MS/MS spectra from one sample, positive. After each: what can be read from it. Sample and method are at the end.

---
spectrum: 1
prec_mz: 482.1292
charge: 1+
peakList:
  - [122.0967, 3]
  - [123.0442, 55, "C7H7O2+"]
  - [163.0391, 3]
  - [165.0547, 3]
  - [183.0294, 4, "C8H7O5+"]
  - [205.0132, 3]
  - [211.9240, 2]
  - [221.0440, 3]
  - [223.0239, 5, "C10H7O6+"]
  - [233.0447, 6, "C12H9O5+"]
  - [249.0385, 5, "C12H9O6+"]
  - [261.0395, 9, "C13H9O6+"]
  - [267.0487, 13]
  - [277.0343, 8, "C13H9O7+"]
  - [279.0504, 6, "C13H11O7+"]
  - [295.0445, 24, "C13H11O8+ (loss of C8H13NO4)"]
  - [297.0600, 28, "C13H13O8+ (loss of C8H11NO4)"]
  - [313.0550, 100, "C13H13O9+ (loss of C8H11NO3)"]
  - [325.0548, 5, "C14H13O9+ (loss of C7H11NO3)"]
  - [359.0737, 3]
  - [411.0730, 4]
  - [419.0966, 4]
  - [429.0820, 9, "C21H17O10+ (loss of 2 H2O + NH3)"]
  - [447.0909, 14, "C21H19O11+ (loss of H2O + NH3)"]
  - [465.1027, 4]
Assignment: Ion C21H24NO12+, likely [M+NH4]+ of C21H20O12; structure open. Likely class: Flavonoids. Eluted at 2.1 min.

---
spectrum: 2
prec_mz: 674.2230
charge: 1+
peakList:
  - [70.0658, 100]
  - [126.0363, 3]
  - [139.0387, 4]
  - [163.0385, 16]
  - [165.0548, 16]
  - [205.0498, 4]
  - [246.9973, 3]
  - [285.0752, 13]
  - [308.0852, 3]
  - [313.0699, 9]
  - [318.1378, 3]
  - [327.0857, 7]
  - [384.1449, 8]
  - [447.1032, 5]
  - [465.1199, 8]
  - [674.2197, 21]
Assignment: Not annotated. Eluted at 2.1 min.

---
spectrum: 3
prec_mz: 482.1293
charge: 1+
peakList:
  - [53.9001, 2]
  - [123.0442, 50, "C7H7O2+"]
  - [163.1978, 3]
  - [165.0552, 5, "C9H9O3+"]
  - [220.7542, 3]
  - [223.0238, 3]
  - [233.0442, 5, "C12H9O5+"]
  - [249.0392, 4]
  - [261.0399, 8, "C13H9O6+"]
  - [267.0504, 15, "C12H11O7+"]
  - [277.0349, 10, "C13H9O7+"]
  - [279.0498, 3]
  - [294.3628, 3]
  - [295.0436, 23]
  - [297.0613, 25, "C13H13O8+ (loss of C8H11NO4)"]
  - [313.0552, 100, "C13H13O9+ (loss of C8H11NO3)"]
  - [325.0544, 5, "C14H13O9+ (loss of C7H11NO3)"]
  - [337.3018, 6]
  - [337.3370, 4]
  - [359.0777, 4, "C18H15O8+ (loss of C3H9NO4)"]
  - [411.0697, 4, "C21H15O9+ (loss of H9NO3)"]
  - [429.0822, 7, "C21H17O10+ (loss of 2 H2O + NH3)"]
  - [447.0932, 12, "C21H19O11+ (loss of H2O + NH3)"]
  - [465.1059, 4]
Assignment: Ion C21H24NO12+, likely [M+NH4]+ of C21H20O12; structure open. Likely class: Flavonoids. Eluted at 2.8 min.

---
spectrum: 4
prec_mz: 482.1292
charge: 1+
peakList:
  - [123.0442, 55, "C7H7O2+"]
  - [139.0391, 3]
  - [165.0181, 2]
  - [165.0552, 4]
  - [183.0284, 3]
  - [205.0128, 2]
  - [205.0494, 2]
  - [221.0434, 2]
  - [223.0232, 4]
  - [233.0441, 5, "C12H9O5+"]
  - [249.0390, 6, "C12H9O6+"]
  - [261.0378, 11]
  - [267.0493, 12, "C12H11O7+"]
  - [277.0345, 8, "C13H9O7+"]
  - [279.0510, 4, "C13H11O7+"]
  - [295.0446, 21, "C13H11O8+ (loss of C8H13NO4)"]
  - [297.0602, 31, "C13H13O8+ (loss of C8H11NO4)"]
  - [313.0551, 100, "C13H13O9+ (loss of C8H11NO3)"]
  - [325.0543, 7, "C14H13O9+ (loss of C7H11NO3)"]
  - [351.4080, 2]
  - [359.0757, 4]
  - [411.0692, 4]
  - [419.0982, 3]
  - [429.0842, 8]
  - [447.0918, 15, "C21H19O11+ (loss of H2O + NH3)"]
  - [465.1039, 7, "C21H21O12+ (loss of NH3)"]
Assignment: Ion C21H24NO12+, likely [M+NH4]+ of C21H20O12; structure open. Likely class: Flavonoids. Eluted at 2.8 min.

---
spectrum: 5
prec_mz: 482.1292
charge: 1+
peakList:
  - [62.0598, 2]
  - [74.9671, 2]
  - [110.1335, 2]
  - [123.0442, 53, "C7H7O2+"]
  - [183.0292, 2]
  - [223.0237, 6, "C10H7O6+"]
  - [233.0440, 7, "C12H9O5+"]
  - [249.0395, 6, "C12H9O6+"]
  - [261.0386, 10, "C13H9O6+"]
  - [267.0502, 12, "C12H11O7+"]
  - [269.1207, 2]
  - [277.0345, 6, "C13H9O7+"]
  - [279.0497, 6, "C13H11O7+"]
  - [291.0865, 2]
  - [295.0447, 21, "C13H11O8+ (loss of C8H13NO4)"]
  - [297.0607, 28, "C13H13O8+ (loss of C8H11NO4)"]
  - [313.0552, 100, "C13H13O9+ (loss of C8H11NO3)"]
  - [325.0564, 5, "C14H13O9+ (loss of C7H11NO3)"]
  - [367.8195, 2]
  - [401.0888, 2]
  - [411.0705, 4, "C21H15O9+ (loss of H9NO3)"]
  - [419.1016, 2]
  - [429.0811, 10, "C21H17O10+ (loss of 2 H2O + NH3)"]
  - [447.0909, 13, "C21H19O11+ (loss of H2O + NH3)"]
  - [465.1025, 7, "C21H21O12+ (loss of NH3)"]
  - [474.9962, 2]
Assignment: Ion C21H24NO12+, likely [M+NH4]+ of C21H20O12; structure open. Likely class: Flavonoids. Eluted at 2.8 min.

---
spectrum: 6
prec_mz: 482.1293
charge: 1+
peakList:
  - [57.0186, 5]
  - [102.9685, 6]
  - [123.0442, 56, "C7H7O2+"]
  - [223.0236, 7, "C10H7O6+"]
  - [233.0440, 7, "C12H9O5+"]
  - [261.0410, 13]
  - [267.0503, 14, "C12H11O7+"]
  - [277.0330, 8]
  - [295.0448, 21, "C13H11O8+ (loss of C8H13NO4)"]
  - [297.0607, 26, "C13H13O8+ (loss of C8H11NO4)"]
  - [313.0550, 100, "C13H13O9+ (loss of C8H11NO3)"]
  - [337.2529, 12]
  - [337.2882, 8]
  - [407.2383, 7]
  - [429.0816, 15, "C21H17O10+ (loss of 2 H2O + NH3)"]
  - [447.0897, 10]
  - [465.0995, 10]
Assignment: Ion C21H24NO12+, likely [M+NH4]+ of C21H20O12; structure open. Likely class: Flavonoids. Eluted at 2.9 min.

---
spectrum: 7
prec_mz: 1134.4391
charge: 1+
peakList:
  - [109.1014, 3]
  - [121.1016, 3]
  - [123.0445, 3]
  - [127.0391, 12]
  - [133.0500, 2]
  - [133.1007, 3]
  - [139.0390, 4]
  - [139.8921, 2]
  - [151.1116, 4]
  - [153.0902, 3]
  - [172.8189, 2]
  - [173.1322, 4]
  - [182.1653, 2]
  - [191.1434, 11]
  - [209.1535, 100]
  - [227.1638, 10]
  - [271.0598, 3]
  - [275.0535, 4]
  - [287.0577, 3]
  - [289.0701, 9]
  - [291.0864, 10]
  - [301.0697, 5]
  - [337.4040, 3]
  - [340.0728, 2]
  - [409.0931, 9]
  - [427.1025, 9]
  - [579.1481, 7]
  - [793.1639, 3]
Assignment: Unknown. Eluted at 3.2 min.

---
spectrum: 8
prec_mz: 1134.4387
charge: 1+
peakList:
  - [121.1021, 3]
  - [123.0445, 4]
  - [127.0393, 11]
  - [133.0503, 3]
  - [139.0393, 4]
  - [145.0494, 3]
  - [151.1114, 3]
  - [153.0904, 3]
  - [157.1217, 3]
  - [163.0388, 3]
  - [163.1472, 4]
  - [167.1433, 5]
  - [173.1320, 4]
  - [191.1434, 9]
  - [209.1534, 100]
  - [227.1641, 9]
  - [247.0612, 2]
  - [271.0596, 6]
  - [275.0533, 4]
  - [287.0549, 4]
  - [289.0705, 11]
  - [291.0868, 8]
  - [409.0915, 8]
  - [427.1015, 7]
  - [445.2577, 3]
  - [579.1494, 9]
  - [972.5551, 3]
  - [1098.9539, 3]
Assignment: No confident match or formula. Eluted at 3.2 min.

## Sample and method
Organism or sample type: Persea americana
Acquired on: Orbitrap Fusion
Sample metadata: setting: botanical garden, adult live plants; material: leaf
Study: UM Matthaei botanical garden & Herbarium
Keywords: Plant peptides
MassIVE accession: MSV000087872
